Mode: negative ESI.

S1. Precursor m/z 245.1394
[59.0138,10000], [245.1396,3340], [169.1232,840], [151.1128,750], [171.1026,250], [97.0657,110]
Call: The ion is C12H21O5-. Estimated probability 0.99. Collision energy 27.5.
Assigned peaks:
245.1396: C12H21O5- (precursor)
169.1232: C10H17O2- loss of C2H4O3
151.1128: C10H15O- loss of C2H6O4
59.0138: C2H3O2-
Chance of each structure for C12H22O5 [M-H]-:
COC(=O)CCCCCCCC(O)CC(=O)O (in silico) (0.16)
3-hydroxydodecanedioic acid, O=C(O)CCCCCCCCC(O)CC(=O)O (0.04)
something else (0.80)

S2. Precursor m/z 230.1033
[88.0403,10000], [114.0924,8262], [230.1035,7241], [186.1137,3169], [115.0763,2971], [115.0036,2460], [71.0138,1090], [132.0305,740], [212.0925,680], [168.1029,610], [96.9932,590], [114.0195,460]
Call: The ion is C10H16NO5-. Likely class: Carboxylic acids and derivatives. Estimated probability 1.00. Collision energy 27.5.
Assigned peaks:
230.1035: C10H16NO5- (precursor)
212.0925: C10H14NO4- loss of H2O
186.1137: C9H16NO3- loss of CO2
168.1029: C9H14NO2- loss of CH2O3
132.0305: C4H6NO4- loss of C6H10O
115.0763: C6H11O2-
115.0036: C4H3O4-
114.0924: C6H12NO-
114.0195: C4H4NO3-
96.9932: C4HO3-
88.0403: C3H6NO2-
71.0138: C3H3O2-

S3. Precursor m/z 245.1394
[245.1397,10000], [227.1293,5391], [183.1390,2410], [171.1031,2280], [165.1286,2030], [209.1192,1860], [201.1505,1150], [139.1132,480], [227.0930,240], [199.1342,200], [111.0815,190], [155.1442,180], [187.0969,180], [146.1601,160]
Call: The ion is C12H21O5-. Estimated probability 1.00. Collision energy 27.5.
Assigned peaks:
245.1397: C12H21O5- (precursor)
227.1293: C12H19O4- loss of H2O
209.1192: C12H17O3- loss of 2 H2O
201.1505: C11H21O3- loss of CO2
183.1390: C11H19O2- loss of CH2O3
171.1031: C9H15O3- loss of C3H6O2
165.1286: C11H17O- loss of CH4O4
139.1132: C9H15O-

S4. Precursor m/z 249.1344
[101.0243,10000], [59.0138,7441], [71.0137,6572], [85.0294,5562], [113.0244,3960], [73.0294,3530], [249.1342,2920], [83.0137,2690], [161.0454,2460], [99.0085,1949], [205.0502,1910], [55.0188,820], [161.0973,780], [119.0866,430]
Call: C11H21O6-; most likely C11H22O6 as [M-H]-. No structure assigned. Estimated probability 0.99. Collision energy 27.5.
Assigned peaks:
249.1342: C11H21O6- (precursor)
161.0454: C6H9O5- loss of C5H12O
119.0866: C9H11-
113.0244: C5H5O3-
101.0243: C4H5O3-
99.0085: C4H3O3-
85.0294: C4H5O2-
83.0137: C4H3O2-
73.0294: C3H5O2-
71.0137: C3H3O2-
59.0138: C2H3O2-
55.0188: C3H3O-

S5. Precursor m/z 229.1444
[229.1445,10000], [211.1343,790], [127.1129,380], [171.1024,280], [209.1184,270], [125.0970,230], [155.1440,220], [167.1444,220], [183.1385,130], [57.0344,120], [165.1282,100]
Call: The ion is C12H21O4-. Estimated probability 1.00. Collision energy 27.5.
Assigned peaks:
229.1445: C12H21O4- (precursor)
211.1343: C12H19O3- loss of H2O
183.1385: C11H19O2- loss of CH2O2
171.1024: C9H15O3- loss of C3H6O
167.1444: C11H19O- loss of CH2O3
165.1282: C11H17O- loss of CH2O2 + H2O
155.1440: C10H19O- loss of C2H2O3
127.1129: C8H15O-
125.0970: C8H13O-
57.0344: C3H5O-

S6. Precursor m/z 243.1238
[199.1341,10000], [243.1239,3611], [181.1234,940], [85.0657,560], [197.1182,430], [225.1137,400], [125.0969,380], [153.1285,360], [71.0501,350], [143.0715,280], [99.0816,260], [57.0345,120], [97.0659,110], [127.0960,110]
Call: The ion is C12H19O5-. Estimated probability 1.00. Collision energy 27.5.
Assigned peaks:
243.1239: C12H19O5- (precursor)
225.1137: C12H17O4- loss of H2O
199.1341: C11H19O3- loss of CO2
197.1182: C11H17O3- loss of CH2O2
181.1234: C11H17O2- loss of CH2O3
85.0657: C5H9O-

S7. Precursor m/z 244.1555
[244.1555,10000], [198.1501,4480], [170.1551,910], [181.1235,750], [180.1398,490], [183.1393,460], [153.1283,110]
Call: The ion is C12H22NO4-. Estimated probability 0.99. Collision energy 27.5.
Assigned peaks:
244.1555: C12H22NO4- (precursor)
198.1501: C11H20NO2- loss of CH2O2
183.1393: C11H19O2- loss of CH3NO2
181.1235: C11H17O2- loss of CH5NO2
180.1398: C11H18NO- loss of CH2O2 + H2O
170.1551: C10H20NO- loss of C2H2O3

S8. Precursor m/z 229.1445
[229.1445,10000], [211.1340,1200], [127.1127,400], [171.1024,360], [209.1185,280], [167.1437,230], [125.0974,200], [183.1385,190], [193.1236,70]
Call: The ion is C12H21O4-. Estimated probability 1.00. Collision energy 27.5.
Assigned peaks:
229.1445: C12H21O4- (precursor)
211.1340: C12H19O3- loss of H2O
193.1236: C12H17O2- loss of 2 H2O
183.1385: C11H19O2- loss of CH2O2
171.1024: C9H15O3- loss of C3H6O
167.1437: C11H19O- loss of CH2O3
127.1127: C8H15O-
125.0974: C8H13O-

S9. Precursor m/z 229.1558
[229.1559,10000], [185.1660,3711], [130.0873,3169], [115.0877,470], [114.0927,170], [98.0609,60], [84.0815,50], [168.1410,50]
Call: C11H21N2O3-; most likely C11H22N2O3 as [M-H]-. No structure assigned. Likely class: Carboxylic acids and derivatives. Estimated probability 1.00. Collision energy 27.5.
Assigned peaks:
229.1559: C11H21N2O3- (precursor)
185.1660: C10H21N2O- loss of CO2
130.0873: C6H12NO2- loss of C5H9NO
115.0877: C5H11N2O-
114.0927: C6H12NO-
Chance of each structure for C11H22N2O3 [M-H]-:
Valylleucine, CC(C)CC(NC(=O)C(N)C(C)C)C(=O)O (0.19)
ValylIsoleucine, CCC(C)C(NC(=O)C(N)C(C)C)C(=O)O (0.10)
something else (0.71)

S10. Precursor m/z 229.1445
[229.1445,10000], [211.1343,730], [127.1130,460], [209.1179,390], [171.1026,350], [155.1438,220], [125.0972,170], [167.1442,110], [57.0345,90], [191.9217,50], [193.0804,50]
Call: The ion is C12H21O4-. Estimated probability 1.00. Collision energy 27.5.
Assigned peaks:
229.1445: C12H21O4- (precursor)
211.1343: C12H19O3- loss of H2O
171.1026: C9H15O3- loss of C3H6O
167.1442: C11H19O- loss of CH2O3
155.1438: C10H19O- loss of C2H2O3
127.1130: C8H15O-
125.0972: C8H13O-
57.0345: C3H5O-

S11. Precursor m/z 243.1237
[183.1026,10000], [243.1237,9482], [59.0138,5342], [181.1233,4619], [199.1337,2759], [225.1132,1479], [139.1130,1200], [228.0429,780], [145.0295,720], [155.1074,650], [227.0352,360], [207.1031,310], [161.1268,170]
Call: The ion is C12H19O5-. Estimated probability 1.00. Collision energy 27.5.
Assigned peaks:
243.1237: C12H19O5- (precursor)
225.1132: C12H17O4- loss of H2O
199.1337: C11H19O3- loss of CO2
183.1026: C10H15O3- loss of C2H4O2
181.1233: C11H17O2- loss of CH2O3
155.1074: C9H15O2- loss of C3H4O3
145.0295: C9H5O2- loss of C3H14O3
139.1130: C9H15O-
59.0138: C2H3O2-

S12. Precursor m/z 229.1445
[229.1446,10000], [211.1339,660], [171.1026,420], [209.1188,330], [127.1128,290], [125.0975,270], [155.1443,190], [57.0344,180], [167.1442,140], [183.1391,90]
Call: The ion is C12H21O4-. Estimated probability 1.00. Collision energy 27.5.
Assigned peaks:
229.1446: C12H21O4- (precursor)
211.1339: C12H19O3- loss of H2O
183.1391: C11H19O2- loss of CH2O2
171.1026: C9H15O3- loss of C3H6O
167.1442: C11H19O- loss of CH2O3
155.1443: C10H19O- loss of C2H2O3
127.1128: C8H15O-
125.0975: C8H13O-
57.0344: C3H5O-

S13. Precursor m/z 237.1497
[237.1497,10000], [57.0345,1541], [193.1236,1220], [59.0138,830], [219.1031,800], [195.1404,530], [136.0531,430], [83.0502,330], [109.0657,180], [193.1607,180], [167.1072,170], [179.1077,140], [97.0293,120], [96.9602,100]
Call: The ion is C14H21O3-. Estimated probability 1.00. Collision energy 27.5.
Assigned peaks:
237.1497: C14H21O3- (precursor)
195.1404: C12H19O2- loss of C2H2O
193.1607: C13H21O- loss of CO2
193.1236: C12H17O2- loss of C2H4O
179.1077: C11H15O2- loss of C3H6O
167.1072: C10H15O2- loss of C4H6O
136.0531: C8H8O2-•
109.0657: C7H9O-
97.0293: C5H5O2-
83.0502: C5H7O-
59.0138: C2H3O2-
57.0345: C3H5O-

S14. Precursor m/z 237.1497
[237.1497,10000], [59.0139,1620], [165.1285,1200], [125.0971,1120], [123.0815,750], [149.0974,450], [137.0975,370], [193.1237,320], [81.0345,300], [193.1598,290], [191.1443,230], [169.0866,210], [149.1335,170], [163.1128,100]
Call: The ion is C14H21O3-. Estimated probability 1.00. Collision energy 27.5.
Assigned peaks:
237.1497: C14H21O3- (precursor)
193.1598: C13H21O- loss of CO2
193.1237: C12H17O2- loss of C2H4O
191.1443: C13H19O- loss of CH2O2
169.0866: C9H13O3- loss of C5H8
165.1285: C11H17O- loss of C3H4O2
163.1128: C11H15O- loss of C3H6O2
149.1335: C11H17- loss of C3H4O3
149.0974: C10H13O- loss of C4H8O2
137.0975: C9H13O-
125.0971: C8H13O-
123.0815: C8H11O-
81.0345: C5H5O-
59.0139: C2H3O2-

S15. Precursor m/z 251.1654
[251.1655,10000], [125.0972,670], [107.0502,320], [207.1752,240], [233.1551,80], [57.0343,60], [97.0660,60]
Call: C15H23O3-; most likely C15H24O3 as [M-H]-. No structure assigned. Estimated probability 0.97. Collision energy 27.5.
Assigned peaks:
251.1655: C15H23O3- (precursor)
233.1551: C15H21O2- loss of H2O
207.1752: C14H23O- loss of CO2
125.0972: C8H13O-
107.0502: C7H7O-
97.0660: C6H9O-
57.0343: C3H5O-

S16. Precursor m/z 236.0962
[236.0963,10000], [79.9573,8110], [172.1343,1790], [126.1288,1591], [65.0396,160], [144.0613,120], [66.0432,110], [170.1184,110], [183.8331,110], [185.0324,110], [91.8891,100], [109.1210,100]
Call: C9H18NO4S-; most likely C9H19NO4S as [M-H]-. No structure assigned. Estimated probability 0.99. Collision energy 27.5.
Assigned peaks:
236.0963: C9H18NO4S- (precursor)
172.1343: C9H18NO2- loss of O2S
126.1288: C8H16N-
Chance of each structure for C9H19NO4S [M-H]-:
(dibutylamino)-oxomethanesulfonic acid, CCCCN(CCCC)C(=O)S(=O)(=O)O (0.11)
something else (0.89)

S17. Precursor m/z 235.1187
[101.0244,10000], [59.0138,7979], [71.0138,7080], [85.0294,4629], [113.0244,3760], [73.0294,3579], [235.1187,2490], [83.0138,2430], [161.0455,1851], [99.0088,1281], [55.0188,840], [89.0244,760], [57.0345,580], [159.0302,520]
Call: C10H19O6-; most likely C10H20O6 as [M-H]-. No structure assigned. Likely class: Organooxygen compounds. Estimated probability 0.98. Collision energy 27.5.
Assigned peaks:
235.1187: C10H19O6- (precursor)
161.0455: C6H9O5- loss of C4H10O
113.0244: C5H5O3-
101.0244: C4H5O3-
99.0088: C4H3O3-
89.0244: C3H5O3-
85.0294: C4H5O2-
83.0138: C4H3O2-
73.0294: C3H5O2-
71.0138: C3H3O2-
59.0138: C2H3O2-
57.0345: C3H5O-
55.0188: C3H3O-
Chance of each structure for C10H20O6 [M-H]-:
2-(hydroxymethyl)-6-(2-methylpropoxy)oxane-3,4,5-triol, CC(C)COC1OC(CO)C(O)C(O)C1O (0.08)
Butyl-a-glucopyranoside, CCCCOC1OC(CO)C(O)C(O)C1O (0.05)
2,5-bis(hydroxymethyl)-2-(2-methylpropoxy)oxolane-3,4-diol, CC(C)COC1(CO)OC(CO)C(O)C1O (0.03)
something else (0.84)

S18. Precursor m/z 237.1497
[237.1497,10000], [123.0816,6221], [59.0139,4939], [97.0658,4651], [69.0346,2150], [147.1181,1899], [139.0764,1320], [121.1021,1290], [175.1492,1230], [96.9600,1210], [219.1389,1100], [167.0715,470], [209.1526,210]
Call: The ion is C14H21O3-. Likely class: Fatty Acyls. Estimated probability 1.00. Collision energy 27.5.
Assigned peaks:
237.1497: C14H21O3- (precursor)
219.1389: C14H19O2- loss of H2O
175.1492: C13H19- loss of CH2O3
167.0715: C9H11O3- loss of C5H10
147.1181: C11H15- loss of C3H6O3
139.0764: C8H11O2- loss of C6H10O
123.0816: C8H11O-
121.1021: C9H13-
97.0658: C6H9O-
69.0346: C4H5O-
59.0139: C2H3O2-

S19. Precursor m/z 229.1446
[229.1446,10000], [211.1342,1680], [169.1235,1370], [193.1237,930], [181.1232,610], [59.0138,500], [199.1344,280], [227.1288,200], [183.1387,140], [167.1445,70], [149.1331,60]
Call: The ion is C12H21O4-. Estimated probability 1.00. Collision energy 27.5.
Assigned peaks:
229.1446: C12H21O4- (precursor)
211.1342: C12H19O3- loss of H2O
199.1344: C11H19O3- loss of CH2O
193.1237: C12H17O2- loss of 2 H2O
183.1387: C11H19O2- loss of CH2O2
181.1232: C11H17O2- loss of CH4O2
169.1235: C10H17O2- loss of C2H4O2
167.1445: C11H19O- loss of CH2O3
59.0138: C2H3O2-

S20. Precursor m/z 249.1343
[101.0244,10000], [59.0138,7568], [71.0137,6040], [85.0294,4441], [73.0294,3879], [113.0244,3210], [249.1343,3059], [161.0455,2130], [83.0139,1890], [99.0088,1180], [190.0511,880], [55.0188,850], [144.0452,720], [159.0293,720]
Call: C11H21O6-; most likely C11H22O6 as [M-H]-. No structure assigned. Estimated probability 0.99. Collision energy 27.5.
Assigned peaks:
249.1343: C11H21O6- (precursor)
161.0455: C6H9O5- loss of C5H12O
113.0244: C5H5O3-
101.0244: C4H5O3-
99.0088: C4H3O3-
85.0294: C4H5O2-
83.0139: C4H3O2-
73.0294: C3H5O2-
71.0137: C3H3O2-
59.0138: C2H3O2-
55.0188: C3H3O-

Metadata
Species named by the depositors: Astragalus membranaceus
MS platform: Q Exactive
Study: Reference metabolome of Astragalus membranaceus, several tissues, redundant spectra removed
